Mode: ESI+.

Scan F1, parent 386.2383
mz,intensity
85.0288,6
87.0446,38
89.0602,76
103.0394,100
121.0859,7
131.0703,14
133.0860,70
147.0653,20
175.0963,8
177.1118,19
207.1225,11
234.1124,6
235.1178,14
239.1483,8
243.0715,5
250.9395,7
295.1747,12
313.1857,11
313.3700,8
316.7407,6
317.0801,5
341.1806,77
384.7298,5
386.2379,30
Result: Likely formula C16H32O9 ([M+NH4]+, ion C16H36NO9+). Estimated probability 0.95. RT = 3.3 min.
Candidates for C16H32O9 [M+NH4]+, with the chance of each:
- 0.14 CCOC(=O)COCCOCCOCCOCCOCCOCCO
- 0.86 not listed
Peak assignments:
- m/z 386.2379 C16H36NO9+ precursor
- m/z 341.1806 C14H29O9+ (loss of C2H7N)
- m/z 313.1857 C13H29O8+ (loss of C3H7NO)
- m/z 243.0715 C7H15O9+
- m/z 207.1225 C9H19O5+
- m/z 177.1118 C8H17O4+
- m/z 175.0963 C8H15O4+
- m/z 147.0653 C6H11O4+
- m/z 133.0860 C6H13O3+
- m/z 131.0703 C6H11O3+
- m/z 121.0859 C5H13O3+
- m/z 103.0394 C4H7O3+
- m/z 89.0602 C4H9O2+
- m/z 87.0446 C4H7O2+
- m/z 85.0288 C4H5O2+

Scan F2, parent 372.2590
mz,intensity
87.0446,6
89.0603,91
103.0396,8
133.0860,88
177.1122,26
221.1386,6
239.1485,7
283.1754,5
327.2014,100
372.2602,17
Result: Likely formula C16H34O8 ([M+NH4]+, ion C16H38NO8+). Estimated probability 0.95. RT = 3.3 min.
Candidates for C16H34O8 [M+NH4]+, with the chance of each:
- 0.20 CCOCCOCCOCCOCCOCCOCCOCCO
- 0.80 not listed
Peak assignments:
- m/z 372.2602 C16H38NO8+ precursor
- m/z 327.2014 C14H31O8+ (loss of C2H7N)
- m/z 283.1754 C12H27O7+ (loss of C4H11NO)
- m/z 177.1122 C8H17O4+
- m/z 133.0860 C6H13O3+
- m/z 103.0396 C4H7O3+
- m/z 89.0603 C4H9O2+
- m/z 87.0446 C4H7O2+

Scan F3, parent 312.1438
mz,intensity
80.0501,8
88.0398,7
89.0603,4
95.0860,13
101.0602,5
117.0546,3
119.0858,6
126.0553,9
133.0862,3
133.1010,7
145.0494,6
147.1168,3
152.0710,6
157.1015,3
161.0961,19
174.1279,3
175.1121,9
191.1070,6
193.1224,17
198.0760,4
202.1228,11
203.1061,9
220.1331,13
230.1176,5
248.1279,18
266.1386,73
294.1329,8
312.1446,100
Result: [M+H]+ of 3-Pyrrolidineacetic acid, 2-carboxy-4-[(1Z,3E,5R)-5-carboxy-1-methyl-1,3-hexadien-1-yl]-, (2S,3S,4S)- (C15H21NO6); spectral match. CC(=CC=CC(C)C(=O)O)C1CNC(C(=O)O)C1CC(=O)O Regioisomers cannot be ruled out by MS2. RT = 3.4 min.
Peak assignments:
- m/z 312.1446 C15H22NO6+ precursor
- m/z 266.1386 C14H20NO4+ (loss of CH2O2)
- m/z 248.1279 C14H18NO3+ (loss of CH2O2 + H2O)
- m/z 230.1176 C14H16NO2+ (loss of CH6O4)
- m/z 220.1331 C13H18NO2+ (loss of C2H4O4)
- m/z 202.1228 C13H16NO+
- m/z 198.0760 C9H12NO4+
- m/z 193.1224 C12H17O2+
- m/z 191.1070 C12H15O2+
- m/z 175.1121 C12H15O+
- m/z 174.1279 C12H16N+
- m/z 161.0961 C11H13O+
- m/z 157.1015 C12H13+
- m/z 152.0710 C8H10NO2+
- m/z 147.1168 C11H15+
- m/z 133.1010 C10H13+
- m/z 126.0553 C6H8NO2+
- m/z 119.0858 C9H11+
- m/z 95.0860 C7H11+
- m/z 88.0398 C3H6NO2+
- m/z 80.0501 C5H6N+

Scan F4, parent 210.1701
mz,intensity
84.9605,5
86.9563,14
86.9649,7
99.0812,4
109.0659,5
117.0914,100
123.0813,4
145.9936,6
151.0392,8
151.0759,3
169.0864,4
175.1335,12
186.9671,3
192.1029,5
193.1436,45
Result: Likely formula C9H20O4 ([M+NH4]+, ion C9H24NO4+). Estimated probability 0.98. RT = 3.4 min.
Candidates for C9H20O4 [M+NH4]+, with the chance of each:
- 0.18 3-[3-(3-hydroxypropoxy)propoxy]propan-1-ol, OCCCOCCCOCCCO
- 0.82 not listed
Peak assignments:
- m/z 193.1436 C9H21O4+ (loss of NH3)
- m/z 175.1335 C9H19O3+ (loss of H2O + NH3)
- m/z 117.0914 C6H13O2+ (loss of C3H11NO2)
- m/z 109.0659 C7H9O+
- m/z 99.0812 C6H11O+

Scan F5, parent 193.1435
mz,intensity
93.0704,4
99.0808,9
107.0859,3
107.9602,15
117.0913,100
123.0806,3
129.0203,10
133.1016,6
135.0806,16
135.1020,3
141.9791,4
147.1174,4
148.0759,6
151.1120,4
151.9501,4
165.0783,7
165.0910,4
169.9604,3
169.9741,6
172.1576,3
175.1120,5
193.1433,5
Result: Likely formula C9H20O4 ([M+H]+, ion C9H21O4+). Estimated probability 0.94. RT = 3.5 min.
Peak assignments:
- m/z 193.1433 C9H21O4+ precursor
- m/z 117.0913 C6H13O2+ (loss of C3H8O2)
- m/z 99.0808 C6H11O+ (loss of C3H10O3)

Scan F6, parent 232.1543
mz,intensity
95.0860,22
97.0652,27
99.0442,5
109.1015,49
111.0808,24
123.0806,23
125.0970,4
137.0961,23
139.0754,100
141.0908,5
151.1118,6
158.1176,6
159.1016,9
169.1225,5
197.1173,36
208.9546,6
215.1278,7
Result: The ion is C11H22NO4+. Estimated probability 1.00. RT = 3.5 min.
Peak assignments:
- m/z 215.1278 C11H19O4+ (loss of NH3)
- m/z 197.1173 C11H17O3+ (loss of H2O + NH3)
- m/z 169.1225 C10H17O2+ (loss of CH5NO2)
- m/z 159.1016 C8H15O3+ (loss of C3H7NO)
- m/z 158.1176 C8H16NO2+ (loss of C3H6O2)
- m/z 151.1118 C10H15O+ (loss of CH7NO3)
- m/z 141.0908 C8H13O2+ (loss of C3H9NO2)
- m/z 139.0754 C8H11O2+ (loss of C3H11NO2)
- m/z 137.0961 C9H13O+ (loss of C2H9NO3)
- m/z 123.0806 C8H11O+
- m/z 111.0808 C7H11O+
- m/z 109.1015 C8H13+
- m/z 99.0442 C5H7O2+
- m/z 97.0652 C6H9O+
- m/z 95.0860 C7H11+

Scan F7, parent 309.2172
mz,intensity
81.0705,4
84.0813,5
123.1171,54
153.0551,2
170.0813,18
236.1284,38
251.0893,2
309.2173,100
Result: The ion is C17H29N2O3+. Estimated probability 0.99. RT = 3.5 min.
Candidates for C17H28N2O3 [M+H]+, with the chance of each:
- 0.20 CC1(C)CC(NC(=O)C2CC=CCC2C(=O)O)CC(C)(C)N1
- 0.03 CC1=CC(=O)C(C)C(C(=O)NC2CC(C)(C)NC(C)(C)C2)O1 (in silico)
- 0.77 not listed
Peak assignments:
- m/z 309.2173 C17H29N2O3+ precursor
- m/z 236.1284 C13H18NO3+ (loss of C4H11N)
- m/z 170.0813 C8H12NO3+
- m/z 153.0551 C8H9O3+
- m/z 123.1171 C9H15+
- m/z 84.0813 C5H10N+
- m/z 81.0705 C6H9+

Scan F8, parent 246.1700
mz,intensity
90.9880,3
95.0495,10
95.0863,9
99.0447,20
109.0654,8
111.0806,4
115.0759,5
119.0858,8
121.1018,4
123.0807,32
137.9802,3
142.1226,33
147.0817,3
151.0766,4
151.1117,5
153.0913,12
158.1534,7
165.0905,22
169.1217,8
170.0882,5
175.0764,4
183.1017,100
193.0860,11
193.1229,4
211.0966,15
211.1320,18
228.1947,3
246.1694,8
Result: The ion is C12H24NO4+. Estimated probability 1.00. RT = 3.5 min.
Peak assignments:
- m/z 246.1694 C12H24NO4+ precursor
- m/z 183.1017 C10H15O3+ (loss of C2H9NO)
- m/z 165.0905 C10H13O2+ (loss of C2H11NO2)
- m/z 153.0913 C9H13O2+ (loss of C3H11NO2)
- m/z 151.1117 C10H15O+ (loss of C2H9NO3)
- m/z 151.0766 C9H11O2+ (loss of C3H13NO2)
- m/z 123.0807 C8H11O+
- m/z 121.1018 C9H13+
- m/z 119.0858 C9H11+
- m/z 115.0759 C6H11O2+
- m/z 109.0654 C7H9O+
- m/z 99.0447 C5H7O2+
- m/z 95.0863 C7H11+
- m/z 95.0495 C6H7O+

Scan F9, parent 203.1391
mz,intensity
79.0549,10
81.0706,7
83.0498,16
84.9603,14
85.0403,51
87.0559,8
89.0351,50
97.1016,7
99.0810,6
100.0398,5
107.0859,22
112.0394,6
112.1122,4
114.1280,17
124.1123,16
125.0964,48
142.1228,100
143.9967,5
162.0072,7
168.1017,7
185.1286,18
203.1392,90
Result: Likely formula C9H18N2O3 ([M+H]+, ion C9H19N2O3+). Estimated probability 0.80. RT = 3.6 min.
Peak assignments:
- m/z 203.1392 C9H19N2O3+ precursor
- m/z 185.1286 C9H17N2O2+ (loss of H2O)
- m/z 168.1017 C9H14NO2+ (loss of H2O + NH3)
- m/z 142.1228 C8H16NO+ (loss of CH3NO2)
- m/z 125.0964 C8H13O+ (loss of CH6N2O2)
- m/z 124.1123 C8H14N+ (loss of CH5NO3)
- m/z 114.1280 C7H16N+ (loss of C2H3NO3)
- m/z 107.0859 C8H11+ (loss of CH8N2O3)
- m/z 100.0398 C4H6NO2+
- m/z 99.0810 C6H11O+
- m/z 97.1016 C7H13+
- m/z 89.0351 C2H5N2O2+
- m/z 87.0559 C3H7N2O+
- m/z 85.0403 C3H5N2O+
- m/z 83.0498 C5H7O+
- m/z 81.0706 C6H9+
- m/z 79.0549 C6H7+

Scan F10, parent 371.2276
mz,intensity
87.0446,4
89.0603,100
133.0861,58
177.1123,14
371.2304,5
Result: The ion is C16H35O9+. Likely class: Organooxygen compounds. Estimated probability 0.99. RT = 3.6 min.
Peak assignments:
- m/z 371.2304 C16H35O9+ precursor
- m/z 177.1123 C8H17O4+
- m/z 133.0861 C6H13O3+
- m/z 89.0603 C4H9O2+
- m/z 87.0446 C4H7O2+

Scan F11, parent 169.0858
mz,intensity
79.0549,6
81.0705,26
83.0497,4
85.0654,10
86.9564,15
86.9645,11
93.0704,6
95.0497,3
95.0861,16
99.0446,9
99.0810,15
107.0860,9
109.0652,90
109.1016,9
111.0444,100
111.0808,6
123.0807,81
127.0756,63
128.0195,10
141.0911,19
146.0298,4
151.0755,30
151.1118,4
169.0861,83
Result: The ion is C9H13O3+. Estimated probability 1.00. RT = 3.6 min.
Candidates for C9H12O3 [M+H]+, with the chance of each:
- 0.11 3-methyl-2-(3-oxobutyl)-2H-furan-5-one, CC(=O)CCC1OC(=O)C=C1C
- 0.04 Epoxyoxophorone, CC1(C)CC(=O)C2OC2(C)C1=O
- 0.03 2-(3-oxobutyl)cyclopentane-1,3-dione, CC(=O)CCC1C(=O)CCC1=O
- 0.03 CC(=O)CCC1=C(C)COC1=O (in silico)
- 0.79 not listed
Peak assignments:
- m/z 169.0861 C9H13O3+ precursor
- m/z 151.0755 C9H11O2+ (loss of H2O)
- m/z 141.0911 C8H13O2+ (loss of CO)
- m/z 127.0756 C7H11O2+ (loss of C2H2O)
- m/z 123.0807 C8H11O+ (loss of CH2O2)
- m/z 111.0808 C7H11O+ (loss of C2H2O2)
- m/z 111.0444 C6H7O2+ (loss of C3H6O)
- m/z 109.0652 C7H9O+ (loss of C2H4O2)
- m/z 107.0860 C8H11+ (loss of CH2O3)
- m/z 99.0810 C6H11O+ (loss of C3H2O2)
- m/z 99.0446 C5H7O2+ (loss of C4H6O)
- m/z 95.0861 C7H11+ (loss of C2H2O3)
- m/z 93.0704 C7H9+ (loss of C2H4O3)
- m/z 85.0654 C5H9O+ (loss of C4H4O2)
- m/z 81.0705 C6H9+ (loss of C3H4O3)
- m/z 79.0549 C6H7+ (loss of C3H6O3)

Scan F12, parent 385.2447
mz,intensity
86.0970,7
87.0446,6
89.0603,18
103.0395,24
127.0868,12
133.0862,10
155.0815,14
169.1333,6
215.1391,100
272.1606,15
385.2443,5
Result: Likely formula C18H32N4O5 ([M+H]+, ion C18H33N4O5+). Estimated probability 0.96. RT = 3.7 min.
Candidates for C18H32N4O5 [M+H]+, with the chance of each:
- 0.11 CCC(C)C(N)C(=O)NCC(=O)N1CCCC1C(=O)NC(C(=O)O)C(C)C (in silico)
- 0.11 CC(C)CC(N)C(=O)NCC(=O)N1CCCC1C(=O)NC(C(=O)O)C(C)C (in silico)
- 0.78 not listed
Peak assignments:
- m/z 385.2443 C18H33N4O5+ precursor
- m/z 272.1606 C12H22N3O4+
- m/z 215.1391 C10H19N2O3+
- m/z 169.1333 C9H17N2O+
- m/z 155.0815 C7H11N2O2+
- m/z 127.0868 C6H11N2O+
- m/z 103.0395 C4H7O3+
- m/z 87.0446 C4H7O2+
- m/z 86.0970 C5H12N+

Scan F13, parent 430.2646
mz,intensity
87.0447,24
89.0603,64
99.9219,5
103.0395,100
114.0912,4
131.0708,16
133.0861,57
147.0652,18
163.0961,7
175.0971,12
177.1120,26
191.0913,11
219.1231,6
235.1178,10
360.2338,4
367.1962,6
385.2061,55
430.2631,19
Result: Likely formula C18H36O10 ([M+NH4]+, ion C18H40NO10+). Estimated probability 0.94. RT = 3.7 min.
Candidates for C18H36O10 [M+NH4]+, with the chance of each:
- 0.35 CCOC(=O)COCCOCCOCCOCCOCCOCCOCCO
- 0.13 COC(=O)CCOCCOCCOCCOCCOCCOCCOCCO
- 0.52 not listed
Peak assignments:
- m/z 430.2631 C18H40NO10+ precursor
- m/z 367.1962 C16H31O9+ (loss of C2H9NO)
- m/z 235.1178 C10H19O6+
- m/z 219.1231 C10H19O5+
- m/z 191.0913 C8H15O5+
- m/z 177.1120 C8H17O4+
- m/z 175.0971 C8H15O4+
- m/z 163.0961 C7H15O4+
- m/z 147.0652 C6H11O4+
- m/z 133.0861 C6H13O3+
- m/z 131.0708 C6H11O3+
- m/z 103.0395 C4H7O3+
- m/z 89.0603 C4H9O2+
- m/z 87.0447 C4H7O2+

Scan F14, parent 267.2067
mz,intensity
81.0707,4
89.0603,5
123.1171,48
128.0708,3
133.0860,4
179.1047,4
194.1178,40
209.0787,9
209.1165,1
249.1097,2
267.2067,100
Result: The ion is C15H27N2O2+. Estimated probability 0.99. RT = 3.7 min.
Peak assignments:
- m/z 267.2067 C15H27N2O2+ precursor
- m/z 194.1178 C11H16NO2+ (loss of C4H11N)
- m/z 128.0708 C6H10NO2+
- m/z 123.1171 C9H15+
- m/z 81.0707 C6H9+

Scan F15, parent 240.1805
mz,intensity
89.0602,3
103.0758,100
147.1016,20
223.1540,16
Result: [M+NH4]+ of C10H22O5: Tetraglyme, COCCOCCOCCOCCOC. Estimated probability 0.97. RT = 3.8 min.
Candidates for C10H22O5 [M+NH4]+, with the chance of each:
- 0.97 Tetraglyme, COCCOCCOCCOCCOC
- 0.03 not listed
Peak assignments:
- m/z 223.1540 C10H23O5+ (loss of NH3)
- m/z 147.1016 C7H15O3+ (piece *CCOCCOCCOC)
- m/z 103.0758 C5H11O2+ (piece *CCOCCOC)

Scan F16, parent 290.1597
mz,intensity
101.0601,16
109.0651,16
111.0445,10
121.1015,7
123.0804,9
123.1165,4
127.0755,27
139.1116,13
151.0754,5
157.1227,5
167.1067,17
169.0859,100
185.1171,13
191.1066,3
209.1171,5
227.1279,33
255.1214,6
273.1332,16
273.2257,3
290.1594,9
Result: The ion is C13H24NO6+. Estimated probability 0.99. RT = 3.9 min.
Peak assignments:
- m/z 290.1594 C13H24NO6+ precursor
- m/z 273.1332 C13H21O6+ (loss of NH3)
- m/z 227.1279 C12H19O4+ (loss of CH5NO2)
- m/z 209.1171 C12H17O3+ (loss of CH7NO3)
- m/z 185.1171 C10H17O3+
- m/z 169.0859 C9H13O3+
- m/z 167.1067 C10H15O2+
- m/z 157.1227 C9H17O2+
- m/z 151.0754 C9H11O2+
- m/z 139.1116 C9H15O+
- m/z 127.0755 C7H11O2+
- m/z 123.0804 C8H11O+
- m/z 121.1015 C9H13+
- m/z 111.0445 C6H7O2+
- m/z 109.0651 C7H9O+
- m/z 101.0601 C5H9O2+

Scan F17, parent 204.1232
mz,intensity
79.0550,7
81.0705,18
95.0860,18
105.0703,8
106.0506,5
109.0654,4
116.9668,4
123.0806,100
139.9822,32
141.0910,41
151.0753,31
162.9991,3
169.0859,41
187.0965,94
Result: The ion is C9H18NO4+. Estimated probability 1.00. RT = 4.0 min.
Peak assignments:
- m/z 187.0965 C9H15O4+ (loss of NH3)
- m/z 169.0859 C9H13O3+ (loss of H2O + NH3)
- m/z 151.0753 C9H11O2+ (loss of 2 H2O + NH3)
- m/z 141.0910 C8H13O2+ (loss of CH5NO2)
- m/z 123.0806 C8H11O+ (loss of CH7NO3)
- m/z 109.0654 C7H9O+ (loss of C2H9NO3)
- m/z 105.0703 C8H9+ (loss of CH9NO4)
- m/z 95.0860 C7H11+
- m/z 81.0705 C6H9+
- m/z 79.0550 C6H7+

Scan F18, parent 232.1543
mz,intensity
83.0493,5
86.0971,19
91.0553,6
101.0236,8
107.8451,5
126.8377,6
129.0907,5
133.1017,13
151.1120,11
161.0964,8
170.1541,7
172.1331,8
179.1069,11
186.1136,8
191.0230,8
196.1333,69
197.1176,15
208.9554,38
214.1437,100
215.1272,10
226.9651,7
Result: The ion is C11H22NO4+. Estimated probability 0.99. RT = 4.0 min.
Peak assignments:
- m/z 214.1437 C11H20NO3+ (loss of H2O)
- m/z 197.1176 C11H17O3+ (loss of H2O + NH3)
- m/z 196.1333 C11H18NO2+ (loss of 2 H2O)
- m/z 186.1136 C9H16NO3+ (loss of C2H6O)
- m/z 179.1069 C11H15O2+ (loss of 2 H2O + NH3)
- m/z 172.1331 C9H18NO2+ (loss of C2H4O2)
- m/z 170.1541 C10H20NO+ (loss of CH2O3)
- m/z 161.0964 C11H13O+ (loss of H9NO3)
- m/z 151.1120 C10H15O+ (loss of CH7NO3)
- m/z 133.1017 C10H13+ (loss of CH9NO4)
- m/z 129.0907 C7H13O2+
- m/z 101.0236 C4H5O3+
- m/z 91.0553 C7H7+
- m/z 86.0971 C5H12N+
- m/z 83.0493 C5H7O+

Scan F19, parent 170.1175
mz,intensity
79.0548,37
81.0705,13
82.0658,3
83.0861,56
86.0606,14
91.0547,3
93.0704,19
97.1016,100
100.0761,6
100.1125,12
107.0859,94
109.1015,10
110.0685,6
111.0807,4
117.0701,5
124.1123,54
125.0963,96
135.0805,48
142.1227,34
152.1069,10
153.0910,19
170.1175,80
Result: The ion is C9H16NO2+. Estimated probability 1.00. RT = 4.1 min.
Peak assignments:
- m/z 170.1175 C9H16NO2+ precursor
- m/z 153.0910 C9H13O2+ (loss of NH3)
- m/z 152.1069 C9H14NO+ (loss of H2O)
- m/z 142.1227 C8H16NO+ (loss of CO)
- m/z 135.0805 C9H11O+ (loss of H2O + NH3)
- m/z 125.0963 C8H13O+ (loss of CH3NO)
- m/z 124.1123 C8H14N+ (loss of CH2O2)
- m/z 117.0701 C9H9+ (loss of 2 H2O + NH3)
- m/z 111.0807 C7H11O+ (loss of C2H5NO)
- m/z 109.1015 C8H13+ (loss of CH3NO2)
- m/z 107.0859 C8H11+ (loss of CH5NO2)
- m/z 100.1125 C6H14N+ (loss of C3H2O2)
- m/z 100.0761 C5H10NO+ (loss of C4H6O)
- m/z 97.1016 C7H13+ (loss of C2H3NO2)
- m/z 93.0704 C7H9+ (loss of C2H7NO2)
- m/z 86.0606 C4H8NO+ (loss of C5H8O)
- m/z 83.0861 C6H11+ (loss of C3H5NO2)
- m/z 81.0705 C6H9+ (loss of C3H7NO2)
- m/z 79.0548 C6H7+ (loss of C3H9NO2)

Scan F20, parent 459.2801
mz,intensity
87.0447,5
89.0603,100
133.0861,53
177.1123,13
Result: The ion is C20H43O11+. Estimated probability 0.99. RT = 4.1 min.
Peak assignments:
- m/z 177.1123 C8H17O4+
- m/z 133.0861 C6H13O3+
- m/z 89.0603 C4H9O2+
- m/z 87.0447 C4H7O2+

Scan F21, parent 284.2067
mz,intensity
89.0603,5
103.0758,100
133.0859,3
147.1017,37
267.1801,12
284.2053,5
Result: Likely formula C12H26O6 ([M+NH4]+, ion C12H30NO6+). Estimated probability 0.99. RT = 4.1 min.
Candidates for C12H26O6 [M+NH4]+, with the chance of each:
- 0.30 2,5,8,11,14,17-Hexaoxaoctadecane, COCCOCCOCCOCCOCCOC
- 0.13 COCCOCCOCCOCCOCCCO
- 0.04 COCCOCCOCCOCCOCC(C)O
- 0.53 not listed
Peak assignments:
- m/z 284.2053 C12H30NO6+ precursor
- m/z 267.1801 C12H27O6+ (loss of NH3)
- m/z 147.1017 C7H15O3+
- m/z 103.0758 C5H11O2+
- m/z 89.0603 C4H9O2+

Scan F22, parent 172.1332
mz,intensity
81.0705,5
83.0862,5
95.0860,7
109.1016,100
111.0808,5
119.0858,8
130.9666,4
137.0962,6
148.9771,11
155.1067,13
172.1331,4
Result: The ion is C9H18NO2+. Estimated probability 1.00. RT = 4.3 min.
Peak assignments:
- m/z 172.1331 C9H18NO2+ precursor
- m/z 155.1067 C9H15O2+ (loss of NH3)
- m/z 137.0962 C9H13O+ (loss of H2O + NH3)
- m/z 119.0858 C9H11+ (loss of 2 H2O + NH3)
- m/z 111.0808 C7H11O+ (loss of C2H7NO)
- m/z 109.1016 C8H13+ (loss of CH5NO2)
- m/z 95.0860 C7H11+ (loss of C2H7NO2)
- m/z 83.0862 C6H11+ (loss of C3H7NO2)
- m/z 81.0705 C6H9+ (loss of C3H9NO2)

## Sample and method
Sample origin: Pseudo-nitzschia cuspidata
Instrument: Q Exactive
Study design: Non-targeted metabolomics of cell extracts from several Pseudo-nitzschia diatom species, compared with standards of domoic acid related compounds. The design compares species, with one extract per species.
Run details: extract: 20% methanol; method: Q Exactive, positive mode, top5 DDA; material: cell extract
Study: Pseudonitzschia Cell Extracts 191228
Keywords: Pseudo-Nitzschia, Metabolomics, GNPS
